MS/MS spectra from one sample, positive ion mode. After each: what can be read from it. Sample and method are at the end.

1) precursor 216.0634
55.0548	7	C4H7+
62.0605	7	C2H8NO+
70.0656	7	C4H8N+
72.0811	32
80.0497	46	C5H6N+
81.0337	100	C5H5O+
81.0700	9	C6H9+
82.0370	6
83.0493	11	C5H7O+
89.0598	7	C4H9O2+
93.0700	7	C7H9+
94.0652	6	C6H8N+
97.0649	6	C6H9O+
101.0597	13	C5H9O2+
108.0446	8	C6H6NO+
109.1013	9
111.0441	29	C6H7O2+
116.0707	61
151.0757	7	C9H11O2+ (CNNaO lost)
155.0703	46
173.0217	7	C8H6NaO3+ (C2H5N lost)
173.0812	49
175.0868	27
188.0709	21
189.1023	11
199.0872	9
199.0961	12
216.0653	19	precursor
Assignment: Ion formula C10H11NNaO3+; adduct and structure open. Another ion of the same compound would help confirm this. Confidence 0.93. Retention time: 0.5 min.

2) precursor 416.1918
55.0266	5
57.0704	5	C4H9+
71.0859	10	C5H11+
81.0887	5
85.0284	6	C4H5O2+
85.1013	10	C6H13+
111.0441	7	C6H7O2+
141.0181	10	C6H5O4+
159.1170	100	C12H15+
160.1202	14
163.0753	7	C10H11O2+
205.1226	39	C13H17O2+
239.2317	7
320.2444	9
340.8264	7
363.1448	9	C19H23O7+ (2 H2O + NH3 lost)
Assignment: Likely formula C19H26O9 ([M+NH4]+, ion C19H30NO9+). Confidence 0.94. Retention time: 2.8 min.

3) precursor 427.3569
55.0548	4	C4H7+
57.0704	6	C4H9+
57.9887	2
69.0703	25	C5H9+
81.0701	5	C6H9+
83.0858	7	C6H11+
95.0858	5	C7H11+
97.1013	4	C7H13+
109.1013	6	C8H13+
111.1169	3
149.0964	6	C10H13O+
163.1119	12	C11H15O+
164.0833	18	C10H12O2+•
165.0912	100	C10H13O2+
166.0947	10
166.9901	3
177.0914	6	C11H13O2+
179.1069	3
191.1067	5	C12H15O2+
203.1067	4
203.1434	3
205.1225	10	C13H17O2+
213.8694	3
217.0586	3
219.1381	4
220.9478	3
360.8634	3
427.3558	3	precursor
Assignment: Likely formula C29H46O2 ([M+H]+, ion C29H47O2+). Class: Prenol lipids. Confidence 0.83. Retention time: 7.9 min.
Possible structures for C29H46O2 [M+H]+ (probability): 0.49 CC(C)=CCCC(C)=CCCC(C)CCCC1(C)CCc2c(C)c(O)c(C)c(C)c2O1; 0.51 something else

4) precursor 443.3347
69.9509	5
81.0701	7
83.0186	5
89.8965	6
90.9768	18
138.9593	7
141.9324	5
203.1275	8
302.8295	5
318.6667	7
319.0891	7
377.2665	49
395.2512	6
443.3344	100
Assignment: Unknown. Retention time: 6.1 min.

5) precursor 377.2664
55.9428	2
57.0704	4	C4H9+
85.0649	13	C5H9O+
89.0597	3
90.0938	2
90.9529	2
91.8897	2
113.0962	2	C7H13O+
123.0803	2	C8H11O+
129.0182	2	C5H5O4+
143.1068	10	C8H15O2+
184.8888	3
303.9971	3
335.7949	2
377.2663	100	precursor
Assignment: [M+Na]+ of MG 18:2, C21H38O4. Another ion of the same compound would help confirm this. Confidence 0.93. Retention time: 6.0 min.

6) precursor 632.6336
51.0808	4
52.0194	4
53.9054	4
53.9777	4
54.9756	4
57.0702	4	C4H9+
58.9717	5
63.0065	4
79.0546	8	C6H7+
81.0700	8	C6H9+
83.0467	6
91.8899	11
99.9583	5
109.1013	6	C8H13+
139.8433	5
148.1857	5
252.2696	9	C17H34N+
264.2687	100	C18H34N+
265.2723	19
272.9358	5
280.2073	6
282.2788	8	C18H36NO+
406.6633	6
418.9646	6
442.8743	6
Assignment: Cer 18:1;O2/24:0, C42H83NO3, [M+H-H2O]+; ceramide by its class-specific fragments. Retention time: 7.8 min.

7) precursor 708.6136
55.0547	10	C4H7+
57.0704	52	C4H9+
67.0546	38	C5H7+
69.0703	15	C5H9+
71.0859	45	C5H11+
79.0545	9	C6H7+
81.0701	71	C6H9+
83.0857	20	C6H11+
85.1014	32	C6H13+
86.0966	10
93.0700	11	C7H9+
95.0856	85	C7H11+
97.1013	12	C7H13+
99.0805	10	C6H11O+
109.1012	30	C8H13+
123.1170	8	C9H15+
133.1011	8	C10H13+
135.1168	9	C10H15+
155.1433	12	C10H19O+
183.1746	8	C12H23O+
184.0735	77	C9H12O4+•
185.0770	14
409.3324	17	C25H45O4+
411.3474	100	C25H47O4+
412.3495	21
491.4103	11	C31H55O4+
519.4406	11	C33H59O4+
521.4557	7	C33H61O4+
Assignment: Level 4: C43H82NO6+. Retention time: 7.2 min.

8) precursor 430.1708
52.9038	4
90.9767	16
145.1012	10	C11H13+
158.9642	16
166.2005	5
173.0960	7	C12H13O+
191.1067	100	C12H15O2+
192.1102	11
219.1015	31	C13H15O3+
226.9512	14
234.8646	5
238.8506	6
253.9944	6
305.7720	5
307.6984	6
311.0294	5
398.7023	6
420.1395	6
Assignment: Likely formula C19H24O10 ([M+NH4]+, ion C19H28NO10+). Confidence 0.95. Retention time: 2.9 min.

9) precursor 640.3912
57.0704	10	C4H9+
69.0338	13	C4H5O+
69.0702	23	C5H9+
81.0700	15	C6H9+
83.0857	41	C6H11+
85.0285	100	C4H5O2+
95.0855	22	C7H11+
97.0284	23	C5H5O2+
97.1012	46	C7H13+
109.0285	11	C6H5O2+
109.1012	14	C8H13+
111.1168	31	C8H15+
119.0855	10	C9H11+
123.1167	10	C9H15+
125.1323	12	C9H17+
127.0391	33	C6H7O3+
133.1014	14	C10H13+
145.0496	53	C6H9O4+
147.1170	10	C11H15+
149.1328	11	C11H17+
161.1323	12	C12H17+
163.0602	12	C6H11O5+
179.1431	10	C12H19O+
207.1739	10	C14H23O+
245.2265	46	C18H29+
263.2371	61	C18H31O+
264.2404	12
281.2479	18	C18H33O2+
Assignment: Likely formula C30H54O13 ([M+NH4]+, ion C30H58NO13+). Confidence 0.94. Retention time: 4.0 min.
Possible structures for C30H54O13 [M+NH4]+ (probability): 0.28 17-hydroxyoctadec-9-enoic acid 17-O-sophoroside, CC(CCCCCCC=CCCCCCCCC(=O)O)OC1OC(CO)C(O)C(O)C1OC1OC(CO)C(O)C(O)C1O; 0.04 CCCCCCCCC=CCCCCC(CCC(=O)O)OCC1OC(OC2(CO)OC(CO)C(O)C2O)C(O)C(O)C1O; 0.68 something else

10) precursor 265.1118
122.0713	100	C6H8N3+
123.0746	5
132.0768	12
144.0478	22	C6H10NOS+
145.0513	3
Assignment: Ion formula C12H17N4OS+; adduct and structure open. Class: Diazines. Confidence 1.00. Retention time: 0.2 min.

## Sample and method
Species: Homo sapiens
Acquired on: Q Exactive
Study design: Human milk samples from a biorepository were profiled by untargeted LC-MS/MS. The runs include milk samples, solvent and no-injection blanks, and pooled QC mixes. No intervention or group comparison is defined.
Sample: material: human milk
